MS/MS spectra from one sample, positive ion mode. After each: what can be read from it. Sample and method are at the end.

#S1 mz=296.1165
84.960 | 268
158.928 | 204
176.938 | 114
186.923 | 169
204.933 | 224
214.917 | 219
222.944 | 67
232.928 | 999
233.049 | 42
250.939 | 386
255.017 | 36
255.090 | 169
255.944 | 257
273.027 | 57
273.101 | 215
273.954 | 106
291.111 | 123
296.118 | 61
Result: No confident match or formula. Elutes at 250 s.

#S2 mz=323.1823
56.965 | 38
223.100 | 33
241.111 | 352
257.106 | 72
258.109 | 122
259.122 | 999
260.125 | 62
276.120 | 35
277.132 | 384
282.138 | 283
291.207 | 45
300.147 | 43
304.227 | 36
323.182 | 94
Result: Unknown. Elutes at 254 s.

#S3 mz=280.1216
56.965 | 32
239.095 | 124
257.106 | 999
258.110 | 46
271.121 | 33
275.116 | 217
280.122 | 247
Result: Unknown. Elutes at 255 s.

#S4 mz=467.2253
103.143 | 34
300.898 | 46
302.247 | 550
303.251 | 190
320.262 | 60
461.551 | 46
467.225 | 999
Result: No confident match or formula. Elutes at 264 s.

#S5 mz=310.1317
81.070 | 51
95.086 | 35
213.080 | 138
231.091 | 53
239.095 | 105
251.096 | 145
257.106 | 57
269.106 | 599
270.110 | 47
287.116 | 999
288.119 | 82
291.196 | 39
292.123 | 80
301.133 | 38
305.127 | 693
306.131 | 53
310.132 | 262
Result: No confident match or formula. Elutes at 271 s.

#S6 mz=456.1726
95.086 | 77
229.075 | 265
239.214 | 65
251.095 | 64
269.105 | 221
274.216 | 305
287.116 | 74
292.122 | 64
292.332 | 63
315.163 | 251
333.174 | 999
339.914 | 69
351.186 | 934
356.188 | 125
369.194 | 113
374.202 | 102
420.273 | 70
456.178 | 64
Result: No confident match or formula. Elutes at 273 s.

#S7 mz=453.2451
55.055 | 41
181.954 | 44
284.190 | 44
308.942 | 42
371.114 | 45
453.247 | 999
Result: Unassigned. Elutes at 276 s.

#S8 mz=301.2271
58.066 | 67 C3H8N+
146.060 | 58 C9H8NO+
160.076 | 38
170.060 | 54
171.067 | 45
172.076 | 762 C11H10NO+
173.079 | 33
174.091 | 92 C11H12NO+
185.084 | 41
186.091 | 273 C12H12NO+
199.098 | 34
200.107 | 105 C13H14NO+
284.201 | 999 C19H26NO+
285.204 | 90
301.227 | 194 precursor
Result: Ion formula C19H29N2O+; adduct and structure open. Estimated probability 0.99. Elutes at 278 s.

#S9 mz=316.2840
52.961 | 59
56.965 | 71
57.070 | 78 C4H9+
67.055 | 95 C5H7+
69.070 | 125 C5H9+
81.070 | 323 C6H9+
84.960 | 128
85.029 | 129 C4H5O2+
95.086 | 165 C7H11+
109.101 | 166 C8H13+
123.117 | 86 C9H15+
133.101 | 119 C10H13+
142.159 | 116 C9H20N+
146.042 | 77
280.264 | 380 C18H34NO+
298.274 | 999 C18H36NO2+
316.285 | 312 precursor
Result: C18H38NO3+; most likely C18H37NO3 as [M+H]+. No structure assigned. Estimated probability 0.71. Elutes at 279 s.
Candidates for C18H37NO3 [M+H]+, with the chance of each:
- 10-amino-9-hydroxyoctadecanoic acid, CCCCCCCCC(N)C(O)CCCCCCCC(=O)O 0.13
- 9-amino-10-hydroxyoctadecanoic acid, CCCCCCCCC(O)C(N)CCCCCCCC(=O)O 0.03
- other 0.84

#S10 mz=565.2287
148.076 | 164 C9H10NO+
162.092 | 153
164.094 | 193 C9H12N2O+•
172.076 | 260
189.103 | 95
190.087 | 172
199.086 | 167 C12H11N2O+
207.113 | 498 C11H15N2O2+
215.081 | 79 C12H11N2O2+
229.097 | 207 C13H13N2O2+
257.092 | 202
299.102 | 85
313.117 | 452
341.114 | 999
342.118 | 82
359.123 | 806 C24H17F2O+
360.129 | 82
511.197 | 242 C32H26F3N2O+
Result: Formula C32H31F3N2O4 ([M+H]+), rings plus double bonds: 17. No structure assigned. Elutes at 284 s.

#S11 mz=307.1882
55.055 | 29 C4H7+
69.070 | 33 C5H9+
79.055 | 28 C6H7+
81.070 | 70 C6H9+
84.044 | 39
95.085 | 81 C7H11+
109.101 | 35 C8H13+
119.085 | 28 C9H11+
121.029 | 27 C7H5O2+
130.050 | 27
137.096 | 26 C9H13O+
233.081 | 27
241.111 | 23
284.153 | 24
288.233 | 41
289.179 | 37
290.212 | 37
307.188 | 999 precursor
Result: Ion formula C16H28NaO4+; adduct and structure open. This ion alone may not settle the call. Estimated probability 0.98. Elutes at 285 s.

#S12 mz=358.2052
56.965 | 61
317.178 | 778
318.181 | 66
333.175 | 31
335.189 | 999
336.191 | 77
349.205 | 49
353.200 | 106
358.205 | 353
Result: Unknown. Elutes at 287 s.

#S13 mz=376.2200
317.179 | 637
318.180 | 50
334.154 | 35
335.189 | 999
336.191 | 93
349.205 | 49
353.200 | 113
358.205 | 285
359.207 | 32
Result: Unknown. Elutes at 287 s.

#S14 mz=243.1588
55.055 | 268 C4H7+
57.070 | 227 C4H9+
67.055 | 213 C5H7+
69.070 | 140 C5H9+
71.050 | 118
81.070 | 655 C6H9+
83.086 | 701 C6H11+
93.070 | 227 C7H9+
95.085 | 999 C7H11+
97.101 | 350 C7H13+
109.101 | 786 C8H13+
123.117 | 261 C9H15+
161.132 | 331 C12H17+
179.143 | 286 C12H19O+
179.180 | 246
189.163 | 212
207.138 | 424 C13H19O2+
225.149 | 135 C13H21O3+
Result: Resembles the [M+H-H2O]+ spectrum of bempedoic acid (CC(C)(CCCCCC(O)CCCCCC(C)(C)C(=O)O)C(=O)O, m/z 327.2530); the precursor differs by -C6H12. That gives C13H23O4+. The scaffold is a hypothesis. Elutes at 288 s.

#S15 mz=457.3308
81.070 | 423 C6H9+
95.086 | 999 C7H11+
107.086 | 668 C8H11+
109.101 | 410 C8H13+
119.086 | 611 C9H11+
121.101 | 509 C9H13+
133.101 | 452 C10H13+
135.117 | 364 C10H15+
145.101 | 692 C11H13+
147.117 | 448 C11H15+
159.116 | 470 C12H15+
161.133 | 366 C12H17+
163.148 | 384 C12H19+
173.133 | 438 C13H17+
175.148 | 508 C13H19+
187.148 | 552 C14H19+
421.309 | 415 C29H41O2+
439.322 | 735 C29H43O3+
Result: Ion formula C29H45O4+; adduct and structure open. Estimated probability 1.00. Elutes at 289 s.

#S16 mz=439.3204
81.070 | 500 C6H9+
95.086 | 763 C7H11+
107.086 | 475 C8H11+
119.086 | 544 C9H11+
121.101 | 380 C9H13+
133.101 | 334 C10H13+
145.101 | 433 C11H13+
147.117 | 457 C11H15+
157.101 | 330 C12H13+
159.117 | 627 C12H15+
161.133 | 325 C12H17+
173.133 | 541 C13H17+
175.148 | 477 C13H19+
185.133 | 398 C14H17+
187.148 | 445 C14H19+
275.201 | 323 C18H27O2+
421.311 | 339 C29H41O2+
439.322 | 999 precursor
Result: Ion formula C29H43O3+; adduct and structure open. Estimated probability 0.99. Co-elutes with S15, which gives this ion as a fragment: possibly formed in the source. Elutes at 289 s.

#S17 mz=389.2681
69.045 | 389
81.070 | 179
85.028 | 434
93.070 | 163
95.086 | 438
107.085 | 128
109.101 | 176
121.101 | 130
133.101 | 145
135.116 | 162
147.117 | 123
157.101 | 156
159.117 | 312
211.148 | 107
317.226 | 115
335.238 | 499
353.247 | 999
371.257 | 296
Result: Unknown. Elutes at 296 s.

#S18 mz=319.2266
81.070 | 404 C6H9+
91.054 | 275 C7H7+
93.070 | 309 C7H9+
95.086 | 327 C7H11+
105.070 | 352 C8H9+
119.085 | 336 C9H11+
131.086 | 500 C10H11+
133.101 | 361 C10H13+
145.101 | 436 C11H13+
147.117 | 312 C11H15+
157.101 | 360 C12H13+
159.117 | 490 C12H15+
171.117 | 413 C13H15+
185.133 | 289 C14H17+
259.205 | 297 C18H27O+
283.205 | 440 C20H27O+
301.216 | 999 C20H29O2+
302.248 | 473
Result: Ion formula C20H31O3+; adduct and structure open. Estimated probability 1.00. Elutes at 297 s.

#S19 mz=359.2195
59.053 | 53
59.930 | 57
67.055 | 90 C5H7+
84.960 | 68
89.044 | 69
95.085 | 72 C7H11+
97.056 | 58
130.971 | 61
144.155 | 69
156.197 | 74
157.084 | 69 C6H14NaO3+
210.919 | 80
290.878 | 144
341.209 | 999 C20H30NaO3+
359.220 | 736 precursor
Result: Ion formula C20H32NaO4+; adduct and structure open. Estimated probability 0.93. Elutes at 298 s.

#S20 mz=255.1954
55.055 | 333 C4H7+
57.070 | 492 C4H9+
67.055 | 489 C5H7+
69.070 | 788 C5H9+
71.086 | 319 C5H11+
81.070 | 782 C6H9+
83.086 | 489 C6H11+
93.070 | 386 C7H9+
95.085 | 999 C7H11+
97.101 | 331 C7H13+
107.086 | 392 C8H11+
109.101 | 696 C8H13+
121.101 | 617 C9H13+
135.117 | 480 C10H15+
152.143 | 348
195.138 | 390 C12H19O2+
208.206 | 593
237.184 | 513 C15H25O2+
Result: Ion formula C15H27O3+; adduct and structure open. Estimated probability 0.97. Elutes at 299 s.

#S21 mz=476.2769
62.061 | 105 C2H8NO+
67.011 | 39
81.070 | 71 C6H9+
83.085 | 48 C6H11+
86.097 | 85 C5H12N+
95.086 | 175 C7H11+
104.107 | 999 C5H14NO+
109.101 | 84 C8H13+
119.086 | 57 C9H11+
133.086 | 61 C6H13O3+
184.073 | 991 C5H15NO4P+
258.110 | 64 C8H21NO6P+
300.077 | 47
335.255 | 183
Result: Ion formula C23H43NO7P+; adduct and structure open. Estimated probability 0.93. Elutes at 299 s.

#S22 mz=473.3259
81.070 | 353 C6H9+
95.086 | 683 C7H11+
105.070 | 327 C8H9+
107.086 | 454 C8H11+
119.086 | 655 C9H11+
131.085 | 325 C10H11+
133.101 | 542 C10H13+
145.101 | 579 C11H13+
147.117 | 528 C11H15+
159.117 | 654 C12H15+
161.132 | 759 C12H17+
173.132 | 831 C13H17+
185.132 | 629 C14H17+
187.148 | 999 C14H19+
191.143 | 335 C13H19O+
199.148 | 622 C15H19+
201.164 | 317 C15H21+
245.154 | 312 C16H21O2+
Result: C29H45O5+; most likely C29H44O5 as [M+H]+. No structure assigned. Estimated probability 0.91. Elutes at 301 s.

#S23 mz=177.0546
55.055 | 36
67.055 | 64
69.070 | 48
79.054 | 110 C6H7+
81.070 | 144
83.086 | 66
91.054 | 34
93.070 | 240 C7H9+
95.086 | 247
107.086 | 283
109.101 | 96
121.028 | 39
121.101 | 428
130.010 | 41
135.117 | 247
149.023 | 999 C8H5O3+
149.133 | 41
150.027 | 47
Result: Ion formula C10H9O3+; adduct and structure open. Estimated probability 0.96. Elutes at 302 s.
Candidates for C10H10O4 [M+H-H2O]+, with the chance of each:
- Monoethyl phthalate, CCOC(=O)c1ccccc1C(=O)O 0.19
- other 0.81

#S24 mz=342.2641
58.066 | 84 C3H8N+
60.081 | 119 C3H10N+
81.070 | 86 C6H9+
83.086 | 53 C6H11+
85.029 | 999 C4H5O2+
95.086 | 41 C7H11+
97.101 | 31
112.991 | 31
121.101 | 31
131.002 | 46
135.117 | 35
158.996 | 82
163.148 | 50 C12H19+
177.007 | 34
181.159 | 31
279.127 | 34
283.189 | 92
342.267 | 380 precursor
Result: Lipid: CAR 12:1 (C19H35NO4, [M+H]+). Elutes at 303 s.

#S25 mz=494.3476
302.283 | 50 C21H36N+
330.279 | 724 C22H36NO+
331.282 | 69
348.289 | 63 C22H38NO2+
476.338 | 42 C28H46NO5+
494.347 | 999 precursor
Result: Formula only (level 4): C28H47NO6, [M+H]+. Elutes at 304 s.

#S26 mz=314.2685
81.070 | 80 C6H9+
88.039 | 999 C3H6NO2+
95.086 | 77 C7H11+
121.065 | 71 C8H9O+
123.080 | 150 C8H11O+
141.055 | 91 C7H9O3+
144.102 | 304 C7H14NO2+
149.060 | 118
150.063 | 63
151.076 | 178 C9H11O2+
167.070 | 138
169.050 | 195
169.086 | 73 C9H13O3+
195.065 | 266
197.080 | 67
223.061 | 105
268.264 | 67 C17H34NO+
291.154 | 107
Result: Ion formula C18H36NO3+; adduct and structure open. Estimated probability 0.93. Elutes at 306 s.

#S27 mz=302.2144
67.055 | 185 C5H7+
69.070 | 176 C5H9+
81.070 | 407 C6H9+
83.086 | 185 C6H11+
93.070 | 96 C7H9+
95.086 | 509 C7H11+
97.101 | 136 C7H13+
107.086 | 139 C8H11+
109.101 | 460 C8H13+
119.086 | 173 C9H11+
123.117 | 166 C9H15+
133.101 | 232 C10H13+
147.117 | 131 C11H15+
163.148 | 98 C12H19+
165.164 | 999 C12H21+
189.164 | 687 C14H21+
207.174 | 350 C14H23O+
285.188 | 133 C16H29O2S+
Result: Best ion formula, uncertain: C16H32NO2S+. Estimated probability 0.81. Elutes at 311 s.

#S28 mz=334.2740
84.960 | 16
277.178 | 19
288.268 | 32 C20H34N+
316.263 | 359 C21H34NO+
317.267 | 45
334.273 | 999 precursor
Result: Ion formula C21H36NO2+; adduct and structure open. Estimated probability 1.00. Elutes at 311 s.

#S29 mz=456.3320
60.081 | 207 C3H10N+
67.055 | 141 C5H7+
81.070 | 167 C6H9+
83.086 | 57 C6H11+
85.029 | 794 C4H5O2+
93.070 | 83 C7H9+
95.086 | 143 C7H11+
109.101 | 171 C8H13+
119.086 | 66 C9H11+
121.101 | 269 C9H13+
135.117 | 145 C10H15+
161.133 | 59 C12H17+
193.980 | 66
277.216 | 200 C18H29O2+
292.227 | 58 C18H30NO2+
293.211 | 180 C18H29O3+
398.177 | 186
456.332 | 999 precursor
Result: Lipid: CAR 18:2;O2 (C25H45NO6, [M+H]+). Elutes at 313 s.

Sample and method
Organism: Mus musculus
Acquired on: Q Exactive
Study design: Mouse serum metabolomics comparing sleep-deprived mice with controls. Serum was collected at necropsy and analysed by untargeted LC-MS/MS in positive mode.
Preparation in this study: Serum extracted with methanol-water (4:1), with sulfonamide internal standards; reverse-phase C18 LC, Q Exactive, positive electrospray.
Sample: treatment: control (no sleep deprivation); extract: methanol-water (4:1); material: serum; strain: C57BL/6N; method: C18 reverse phase, positive mode, Q Exactive; health: healthy
Title: ONR Primary - plasma
